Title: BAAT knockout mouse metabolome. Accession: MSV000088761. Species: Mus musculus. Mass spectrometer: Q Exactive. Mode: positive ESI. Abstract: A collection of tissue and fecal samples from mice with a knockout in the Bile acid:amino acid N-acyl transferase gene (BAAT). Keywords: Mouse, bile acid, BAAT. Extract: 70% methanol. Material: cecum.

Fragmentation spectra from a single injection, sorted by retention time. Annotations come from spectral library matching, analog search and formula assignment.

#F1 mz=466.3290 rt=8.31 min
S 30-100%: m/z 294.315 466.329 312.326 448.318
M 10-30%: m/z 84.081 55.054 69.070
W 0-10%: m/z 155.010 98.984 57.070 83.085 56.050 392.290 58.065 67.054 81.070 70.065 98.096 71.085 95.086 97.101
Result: The ion is C23H49NO6P+.
Peak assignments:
  m/z 55.054 C4H7+
  m/z 56.050 C3H6N+
  m/z 57.070 C4H9+
  m/z 58.065 C3H8N+
  m/z 67.054 C5H7+
  m/z 69.070 C5H9+
  m/z 70.065 C4H8N+
  m/z 81.070 C6H9+
  m/z 83.085 C6H11+
  m/z 84.081 C5H10N+
  m/z 98.984 H4O4P+
  m/z 155.010 C3H8O5P+
  m/z 294.315 C20H40N+
  m/z 312.326 C20H42NO+
  m/z 448.318 C23H47NO5P+ loss of H2O
  m/z 466.329 C23H49NO6P+ precursor

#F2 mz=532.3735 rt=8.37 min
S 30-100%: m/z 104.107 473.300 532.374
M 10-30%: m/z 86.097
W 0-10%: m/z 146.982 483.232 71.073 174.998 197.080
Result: LPC O-18:0, C26H56NO6P, [M+Na]+ (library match).
Peak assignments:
  m/z 86.097 C5H12N+
  m/z 104.107 C5H14NO+
  m/z 146.982 C2H5NaO4P+
  m/z 473.300 C23H47NaO6P+ loss of C3H9N
  m/z 532.374 C26H56NNaO6P+ precursor

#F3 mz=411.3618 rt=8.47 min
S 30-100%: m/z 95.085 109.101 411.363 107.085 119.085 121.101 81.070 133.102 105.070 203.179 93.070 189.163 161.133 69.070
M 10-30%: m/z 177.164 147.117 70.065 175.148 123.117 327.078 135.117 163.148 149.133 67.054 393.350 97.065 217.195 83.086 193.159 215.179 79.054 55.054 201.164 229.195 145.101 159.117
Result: Level 4: C29H47O+.
Peak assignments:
  m/z 55.054 C4H7+
  m/z 67.054 C5H7+
  m/z 69.070 C5H9+
  m/z 79.054 C6H7+
  m/z 81.070 C6H9+
  m/z 83.086 C6H11+
  m/z 93.070 C7H9+
  m/z 95.085 C7H11+
  m/z 97.065 C6H9O+
  m/z 105.070 C8H9+
  m/z 107.085 C8H11+
  m/z 109.101 C8H13+
  m/z 119.085 C9H11+
  m/z 121.101 C9H13+
  m/z 123.117 C9H15+
  m/z 133.102 C10H13+
  m/z 135.117 C10H15+
  m/z 145.101 C11H13+
  m/z 147.117 C11H15+
  m/z 149.133 C11H17+
  m/z 159.117 C12H15+
  m/z 161.133 C12H17+
  m/z 163.148 C12H19+
  m/z 175.148 C13H19+
  m/z 177.164 C13H21+
  m/z 189.163 C14H21+
  m/z 193.159 C13H21O+
  m/z 201.164 C15H21+
  m/z 203.179 C15H23+
  m/z 215.179 C16H23+
  m/z 217.195 C16H25+
  m/z 229.195 C17H25+
  m/z 393.350 C29H45+ loss of H2O
  m/z 411.363 C29H47O+ precursor

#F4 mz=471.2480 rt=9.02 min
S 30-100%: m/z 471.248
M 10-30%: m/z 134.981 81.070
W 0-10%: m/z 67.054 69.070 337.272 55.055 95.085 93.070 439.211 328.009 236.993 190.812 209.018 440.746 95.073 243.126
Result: Likely formula C22H41O7P ([M+Na]+, ion C22H41NaO7P+).
Chance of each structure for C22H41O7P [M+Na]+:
  CCCCCC=CCC=CCCCCCCCC(=O)OCC(O)COP(=O)(O)OC: 55%
  CCCCCC=CCC=CCCCCCCCC(=O)OC(CO)COP(=O)(O)OC (in silico): 4%
  something else: 41%
Peak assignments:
  m/z 55.055 C4H7+
  m/z 67.054 C5H7+
  m/z 69.070 C5H9+
  m/z 81.070 C6H9+
  m/z 93.070 C7H9+
  m/z 95.085 C7H11+
  m/z 134.981 CH5NaO4P+
  m/z 209.018 C4H11NaO6P+
  m/z 337.272 C19H38NaO3+
  m/z 471.248 C22H41NaO7P+ precursor
